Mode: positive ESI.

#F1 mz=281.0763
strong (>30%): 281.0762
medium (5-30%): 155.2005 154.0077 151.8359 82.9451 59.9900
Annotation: Not annotated. Retention 3.5 min.

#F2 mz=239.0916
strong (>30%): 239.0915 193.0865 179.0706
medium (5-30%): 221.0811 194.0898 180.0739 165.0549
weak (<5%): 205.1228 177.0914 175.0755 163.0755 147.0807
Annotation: Likely formula C12H14O5 ([M+H]+, ion C12H15O5+). Confidence 0.79. Retention 3.4 min.
Fragment ions: 239.0915: C12H15O5+ (precursor); 221.0811: C12H13O4+ (loss of H2O); 193.0865: C11H13O3+ (loss of CH2O2); 179.0706: C10H11O3+ (loss of C2H4O2); 165.0549: C9H9O3+ (loss of C3H6O2)
Ranked candidates for C12H14O5 [M+H]+: 3-carboxy-4-methyl-5-propylene-2-furanpropanoic acid, CC=Cc1oc(CCC(=O)O)c(C(=O)O)c1C 0.24; 3,4-dimethyl-5-carboxyethyl-2-furanacrylic acid, Cc1c(C=CC(=O)O)oc(CCC(=O)O)c1C 0.05; none of these 0.71

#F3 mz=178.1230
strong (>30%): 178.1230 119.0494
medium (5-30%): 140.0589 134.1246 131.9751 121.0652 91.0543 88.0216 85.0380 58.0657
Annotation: Composition C11H16NO+; not identified further. Confidence 1.00. Retention 4.1 min.
Fragment ions: 178.1230: C11H16NO+ (precursor); 121.0652: C8H9O+ (loss of C3H7N); 119.0494: C8H7O+ (loss of C3H9N); 91.0543: C7H7+ (loss of C4H9NO); 58.0657: C3H8N+
Ranked candidates for C11H16NO [M]+: (3-formylphenyl)methyl-trimethylazanium, C[N+](C)(C)Cc1cccc(C=O)c1 0.16; (2-formylphenyl)methyl-trimethylazanium, C[N+](C)(C)Cc1ccccc1C=O 0.16; trimethyl(phenacyl)azanium, C[N+](C)(C)CC(=O)c1ccccc1 0.16; (4-formylphenyl)methyl-trimethylazanium, C[N+](C)(C)Cc1ccc(C=O)cc1 0.04; none of these 0.48

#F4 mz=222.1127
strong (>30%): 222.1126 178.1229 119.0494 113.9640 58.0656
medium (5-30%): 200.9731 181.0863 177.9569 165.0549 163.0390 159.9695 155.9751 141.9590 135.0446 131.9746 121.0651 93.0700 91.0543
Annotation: Composition C12H16NO3+; not identified further. Confidence 1.00. Retention 3.4 min.
Fragment ions: 222.1126: C12H16NO3+ (precursor); 181.0863: C10H13O3+ (loss of C2H3N); 178.1229: C11H16NO+ (loss of CO2); 165.0549: C9H9O3+ (loss of C3H7N); 163.0390: C9H7O3+ (loss of C3H9N); 135.0446: C8H7O2+ (loss of C4H9NO); 121.0651: C8H9O+; 119.0494: C8H7O+; 93.0700: C7H9+; 91.0543: C7H7+; 58.0656: C3H8N+

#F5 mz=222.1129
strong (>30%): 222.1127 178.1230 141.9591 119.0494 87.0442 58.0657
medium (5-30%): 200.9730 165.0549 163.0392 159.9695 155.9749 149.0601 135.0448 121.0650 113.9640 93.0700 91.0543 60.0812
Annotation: Composition C12H16NO3+; not identified further. Confidence 1.00. Retention 3.8 min.
Fragment ions: 222.1127: C12H16NO3+ (precursor); 178.1230: C11H16NO+ (loss of CO2); 165.0549: C9H9O3+ (loss of C3H7N); 163.0392: C9H7O3+ (loss of C3H9N); 149.0601: C9H9O2+ (loss of C3H7NO); 135.0448: C8H7O2+ (loss of C4H9NO); 121.0650: C8H9O+; 119.0494: C8H7O+; 93.0700: C7H9+; 91.0543: C7H7+; 87.0442: C4H7O2+; 60.0812: C3H10N+; 58.0657: C3H8N+

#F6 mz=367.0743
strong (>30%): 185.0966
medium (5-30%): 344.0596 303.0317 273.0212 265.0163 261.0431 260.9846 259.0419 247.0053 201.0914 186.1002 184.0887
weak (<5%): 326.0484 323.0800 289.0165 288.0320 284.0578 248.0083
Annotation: Unassigned. Retention 4.2 min.

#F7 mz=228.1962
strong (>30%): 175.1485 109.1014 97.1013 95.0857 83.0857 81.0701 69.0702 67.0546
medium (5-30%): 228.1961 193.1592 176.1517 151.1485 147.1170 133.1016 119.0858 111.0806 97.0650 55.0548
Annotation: Composition C13H26NO2+; not identified further. Confidence 1.00. Retention 4.0 min.
Fragment ions: 228.1961: C13H26NO2+ (precursor); 193.1592: C13H21O+ (loss of H2O + NH3); 175.1485: C13H19+ (loss of 2 H2O + NH3); 151.1485: C11H19+ (loss of C2H7NO2); 147.1170: C11H15+ (loss of C2H11NO2); 133.1016: C10H13+ (loss of C3H13NO2); 119.0858: C9H11+; 111.0806: C7H11O+; 109.1014: C8H13+; 97.1013: C7H13+; 97.0650: C6H9O+; 95.0857: C7H11+; 83.0857: C6H11+; 81.0701: C6H9+; 69.0702: C5H9+; 67.0546: C5H7+; 55.0548: C4H7+

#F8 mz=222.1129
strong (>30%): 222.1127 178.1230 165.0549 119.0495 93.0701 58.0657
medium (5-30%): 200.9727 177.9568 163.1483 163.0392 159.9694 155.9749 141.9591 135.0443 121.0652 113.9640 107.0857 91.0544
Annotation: Composition C12H16NO3+; not identified further. Confidence 1.00. Retention 3.6 min.
Fragment ions: 222.1127: C12H16NO3+ (precursor); 178.1230: C11H16NO+ (loss of CO2); 165.0549: C9H9O3+ (loss of C3H7N); 163.0392: C9H7O3+ (loss of C3H9N); 135.0443: C8H7O2+ (loss of C4H9NO); 121.0652: C8H9O+; 119.0495: C8H7O+; 107.0857: C8H11+; 93.0701: C7H9+; 91.0544: C7H7+; 58.0657: C3H8N+

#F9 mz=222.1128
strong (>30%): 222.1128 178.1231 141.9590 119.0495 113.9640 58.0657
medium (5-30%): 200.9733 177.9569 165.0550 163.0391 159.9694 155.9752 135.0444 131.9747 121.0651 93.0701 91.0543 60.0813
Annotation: Composition C12H16NO3+; not identified further. Confidence 1.00. Retention 4.1 min.
Fragment ions: 222.1128: C12H16NO3+ (precursor); 178.1231: C11H16NO+ (loss of CO2); 165.0550: C9H9O3+ (loss of C3H7N); 163.0391: C9H7O3+ (loss of C3H9N); 135.0444: C8H7O2+ (loss of C4H9NO); 121.0651: C8H9O+; 119.0495: C8H7O+; 93.0701: C7H9+; 91.0543: C7H7+; 60.0813: C3H10N+; 58.0657: C3H8N+

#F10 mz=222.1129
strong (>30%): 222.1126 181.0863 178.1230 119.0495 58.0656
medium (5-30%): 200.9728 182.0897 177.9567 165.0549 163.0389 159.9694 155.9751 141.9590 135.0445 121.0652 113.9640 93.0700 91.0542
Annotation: Composition C12H16NO3+; not identified further. Confidence 0.99. Retention 4.0 min.
Fragment ions: 222.1126: C12H16NO3+ (precursor); 181.0863: C10H13O3+ (loss of C2H3N); 178.1230: C11H16NO+ (loss of CO2); 165.0549: C9H9O3+ (loss of C3H7N); 163.0389: C9H7O3+ (loss of C3H9N); 135.0445: C8H7O2+ (loss of C4H9NO); 121.0652: C8H9O+; 119.0495: C8H7O+; 93.0700: C7H9+; 91.0542: C7H7+; 58.0656: C3H8N+

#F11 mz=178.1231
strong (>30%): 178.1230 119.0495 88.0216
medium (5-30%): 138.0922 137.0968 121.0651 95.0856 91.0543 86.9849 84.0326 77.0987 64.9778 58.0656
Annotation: Composition C11H16NO+; not identified further. Confidence 1.00. Retention 4.4 min.
Fragment ions: 178.1230: C11H16NO+ (precursor); 138.0922: C8H12NO+ (loss of C3H4); 137.0968: C9H13O+ (loss of C2H3N); 121.0651: C8H9O+ (loss of C3H7N); 119.0495: C8H7O+ (loss of C3H9N); 95.0856: C7H11+ (loss of C4H5NO); 91.0543: C7H7+ (loss of C4H9NO); 58.0656: C3H8N+
Ranked candidates for C11H16NO [M]+: trimethyl(phenacyl)azanium, C[N+](C)(C)CC(=O)c1ccccc1 0.30; (2-formylphenyl)methyl-trimethylazanium, C[N+](C)(C)Cc1ccccc1C=O 0.23; (3-formylphenyl)methyl-trimethylazanium, C[N+](C)(C)Cc1cccc(C=O)c1 0.08; (4-formylphenyl)methyl-trimethylazanium, C[N+](C)(C)Cc1ccc(C=O)cc1 0.05; none of these 0.34

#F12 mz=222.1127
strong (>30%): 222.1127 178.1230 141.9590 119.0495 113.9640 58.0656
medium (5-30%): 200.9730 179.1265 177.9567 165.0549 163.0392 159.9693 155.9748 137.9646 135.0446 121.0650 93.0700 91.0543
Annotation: Composition C12H16NO3+; not identified further. Confidence 1.00. Retention 4.3 min.
Fragment ions: 222.1127: C12H16NO3+ (precursor); 178.1230: C11H16NO+ (loss of CO2); 165.0549: C9H9O3+ (loss of C3H7N); 163.0392: C9H7O3+ (loss of C3H9N); 135.0446: C8H7O2+ (loss of C4H9NO); 121.0650: C8H9O+; 119.0495: C8H7O+; 93.0700: C7H9+; 91.0543: C7H7+; 58.0656: C3H8N+

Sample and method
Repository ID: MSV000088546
